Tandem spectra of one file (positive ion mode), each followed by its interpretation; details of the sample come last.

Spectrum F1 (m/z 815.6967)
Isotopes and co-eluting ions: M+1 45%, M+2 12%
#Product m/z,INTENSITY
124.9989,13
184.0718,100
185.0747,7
Fragments are those of a sphingomyelin. Mass fits SM 42:1;O2, C47H95N2O6P, as [M+H]+. tR 13.1 min. Collision energy 63.

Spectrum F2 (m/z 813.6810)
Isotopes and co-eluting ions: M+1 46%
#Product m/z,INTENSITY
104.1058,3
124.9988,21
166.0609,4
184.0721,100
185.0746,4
Lipid: SM 42:2;O2 (C47H93N2O6P, [M+H]+). tR 13.2 min. Collision energy 63.

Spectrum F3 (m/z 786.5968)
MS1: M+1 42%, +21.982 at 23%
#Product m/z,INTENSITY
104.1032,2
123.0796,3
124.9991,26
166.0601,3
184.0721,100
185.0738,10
Fragments are those of a phosphatidylcholine. Mass fits PC 36:2, C44H84NO8P, as [M+H]+. tR 13.2 min. Collision energy 60.

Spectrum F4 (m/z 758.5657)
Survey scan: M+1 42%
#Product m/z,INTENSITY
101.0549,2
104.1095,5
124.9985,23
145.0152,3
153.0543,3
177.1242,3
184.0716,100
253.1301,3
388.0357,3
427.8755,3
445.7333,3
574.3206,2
Fragments are those of a phosphatidylcholine. Mass fits PC 34:2, C42H80NO8P, as [M+H]+. tR 13.2 min. Collision energy 58.

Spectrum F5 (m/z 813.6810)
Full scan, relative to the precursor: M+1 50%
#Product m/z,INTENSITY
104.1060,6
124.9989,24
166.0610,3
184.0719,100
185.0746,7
[M+H]+ of SM 42:2;O2, C47H93N2O6P (rule-based lipid annotation). tR 13.4 min. Collision energy 63.

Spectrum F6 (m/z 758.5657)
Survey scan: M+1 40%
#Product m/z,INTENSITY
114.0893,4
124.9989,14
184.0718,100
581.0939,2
Level 3: PC 34:2 | C42H80NO8P | [M+H]+. tR 13.4 min. Collision energy 58.

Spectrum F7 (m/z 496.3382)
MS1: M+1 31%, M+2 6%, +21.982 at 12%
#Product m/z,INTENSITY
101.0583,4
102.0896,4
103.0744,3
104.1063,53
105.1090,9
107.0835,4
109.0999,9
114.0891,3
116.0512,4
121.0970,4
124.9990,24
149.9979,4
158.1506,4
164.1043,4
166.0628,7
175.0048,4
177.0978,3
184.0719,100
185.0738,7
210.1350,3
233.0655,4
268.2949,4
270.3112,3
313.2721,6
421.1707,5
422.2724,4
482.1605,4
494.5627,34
Level 3: LPC 16:0 | C24H50NO7P | [M+H]+. The spectrum gives chain length, not branching or attachment site. tR 13.5 min. Collision energy 37.

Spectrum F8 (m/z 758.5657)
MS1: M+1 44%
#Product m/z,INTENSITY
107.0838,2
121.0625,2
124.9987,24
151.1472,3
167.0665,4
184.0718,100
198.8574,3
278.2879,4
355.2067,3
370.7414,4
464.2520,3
phosphatidylcholine; PC 34:2; C42H80NO8P; [M+H]+. tR 13.6 min. Collision energy 58.

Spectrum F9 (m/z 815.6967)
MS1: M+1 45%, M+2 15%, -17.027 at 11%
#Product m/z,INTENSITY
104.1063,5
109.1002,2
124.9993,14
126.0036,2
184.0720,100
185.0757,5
Lipid: SM 42:1;O2 (C47H95N2O6P, [M+H]+). tR 13.6 min. Collision energy 63.

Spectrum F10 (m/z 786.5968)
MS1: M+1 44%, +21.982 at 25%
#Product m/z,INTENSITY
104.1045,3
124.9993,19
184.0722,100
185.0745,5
phosphatidylcholine; PC 36:2; C44H84NO8P; [M+H]+. Only the total of carbons and double bonds is known. tR 13.7 min. Collision energy 60.

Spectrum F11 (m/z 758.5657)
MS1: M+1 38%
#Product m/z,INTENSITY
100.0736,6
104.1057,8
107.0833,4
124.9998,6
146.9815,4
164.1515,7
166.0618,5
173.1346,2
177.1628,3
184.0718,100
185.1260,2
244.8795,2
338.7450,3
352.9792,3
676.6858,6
C42H81NO8P+; most likely C42H80NO8P as [M+H]+. No structure assigned. Likely class: Glycerophospholipids. Confidence 0.98. tR 13.8 min. Collision energy 58.

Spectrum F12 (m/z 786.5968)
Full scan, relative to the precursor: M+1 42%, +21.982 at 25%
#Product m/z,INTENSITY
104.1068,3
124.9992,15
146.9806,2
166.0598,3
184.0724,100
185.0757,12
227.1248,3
Composition C44H85NO8P+; not identified further. Likely class: Glycerophospholipids. Confidence 1.00. tR 13.8 min. Collision energy 60.

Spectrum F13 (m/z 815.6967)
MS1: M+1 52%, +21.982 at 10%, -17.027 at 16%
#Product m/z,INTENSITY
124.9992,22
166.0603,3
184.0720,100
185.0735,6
sphingomyelin; SM 42:1;O2; C47H95N2O6P; [M+H]+. tR 13.9 min. Collision energy 63.

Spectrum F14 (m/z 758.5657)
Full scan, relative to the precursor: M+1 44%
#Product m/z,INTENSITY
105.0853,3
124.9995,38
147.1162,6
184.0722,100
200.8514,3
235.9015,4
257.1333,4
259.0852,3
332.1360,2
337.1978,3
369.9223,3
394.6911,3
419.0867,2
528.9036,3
Lipid: PC 34:2 (C42H80NO8P, [M+H]+). tR 14.0 min. Collision energy 58.

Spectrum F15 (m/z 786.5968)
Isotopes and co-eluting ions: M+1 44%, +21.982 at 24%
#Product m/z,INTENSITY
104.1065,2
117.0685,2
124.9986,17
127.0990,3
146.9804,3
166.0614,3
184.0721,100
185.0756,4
Composition C44H85NO8P+; not identified further. Confidence 1.00. tR 14.1 min. Collision energy 60.

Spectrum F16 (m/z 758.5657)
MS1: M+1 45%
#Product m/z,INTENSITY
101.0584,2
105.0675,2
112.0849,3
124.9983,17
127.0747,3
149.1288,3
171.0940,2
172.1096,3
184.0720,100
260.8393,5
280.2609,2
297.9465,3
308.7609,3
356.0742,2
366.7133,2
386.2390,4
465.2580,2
PC 34:2, C42H80NO8P, [M+H]+; phosphatidylcholine by its class-specific fragments. tR 14.3 min. Collision energy 58.

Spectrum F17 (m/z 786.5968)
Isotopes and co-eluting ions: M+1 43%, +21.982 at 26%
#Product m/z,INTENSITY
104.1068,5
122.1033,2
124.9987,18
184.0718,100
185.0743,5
Level 3: PC 36:2 | C44H84NO8P | [M+H]+. tR 14.4 min. Collision energy 60.

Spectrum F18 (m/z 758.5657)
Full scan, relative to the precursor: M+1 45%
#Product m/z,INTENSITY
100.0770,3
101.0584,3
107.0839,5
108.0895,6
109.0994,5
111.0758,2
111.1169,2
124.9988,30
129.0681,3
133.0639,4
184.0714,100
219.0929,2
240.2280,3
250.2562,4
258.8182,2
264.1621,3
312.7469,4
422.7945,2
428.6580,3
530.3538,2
phosphatidylcholine; PC 34:2; C42H80NO8P; [M+H]+. Only the total of carbons and double bonds is known. tR 14.5 min. Collision energy 58.

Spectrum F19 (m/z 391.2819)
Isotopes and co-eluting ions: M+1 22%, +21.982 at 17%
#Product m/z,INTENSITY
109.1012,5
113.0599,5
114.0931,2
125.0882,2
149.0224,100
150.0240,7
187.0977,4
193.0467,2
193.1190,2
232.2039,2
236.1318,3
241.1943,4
Composition C24H39O4+; not identified further. Confidence 0.94. tR 14.7 min. Collision energy 29.
Ranked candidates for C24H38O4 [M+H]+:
  5% Dioctyl Phthalate, CCCCCCCCOC(=O)c1ccccc1C(=O)OCCCCCCCC
  4% Diisooctyl phthalate, CC(C)CCCCCOC(=O)c1ccccc1C(=O)OCCCCCC(C)C
  4% Di-n-2-propylpentylphthalate, CCCC(CCC)COC(=O)c1ccccc1C(=O)OCC(CCC)CCC
  87% something else

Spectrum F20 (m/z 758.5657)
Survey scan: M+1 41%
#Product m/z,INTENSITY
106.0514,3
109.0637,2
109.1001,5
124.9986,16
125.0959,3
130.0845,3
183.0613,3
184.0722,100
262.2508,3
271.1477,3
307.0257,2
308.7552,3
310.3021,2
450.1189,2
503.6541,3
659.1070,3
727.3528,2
Fragments are those of a phosphatidylcholine. Mass fits PC 34:2, C42H80NO8P, as [M+H]+. tR 14.8 min. Collision energy 58.

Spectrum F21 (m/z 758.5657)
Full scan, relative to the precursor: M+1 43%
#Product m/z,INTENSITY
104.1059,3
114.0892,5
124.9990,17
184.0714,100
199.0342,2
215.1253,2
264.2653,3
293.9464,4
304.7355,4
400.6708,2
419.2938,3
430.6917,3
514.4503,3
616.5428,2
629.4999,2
[M+H]+ of PC 34:2, C42H80NO8P (rule-based lipid annotation). tR 14.9 min. Collision energy 58.

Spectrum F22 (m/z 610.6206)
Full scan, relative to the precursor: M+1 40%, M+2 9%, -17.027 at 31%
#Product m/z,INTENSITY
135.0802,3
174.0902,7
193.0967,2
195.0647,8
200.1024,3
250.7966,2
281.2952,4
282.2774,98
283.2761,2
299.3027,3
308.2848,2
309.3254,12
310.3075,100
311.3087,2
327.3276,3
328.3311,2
Composition C38H80N3O2+; not identified further. Another ion of the same compound would help confirm this. Confidence 0.95. tR 15.0 min. Collision energy 46.

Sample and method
Organism: Homo sapiens
MS platform: Agilent 6550 QTOF
Run details: material: follicular fluid; clinical group: unexplained infertility; method: RPLC positive mode; sample source: Follicular fluid; fertility status: UI
Project: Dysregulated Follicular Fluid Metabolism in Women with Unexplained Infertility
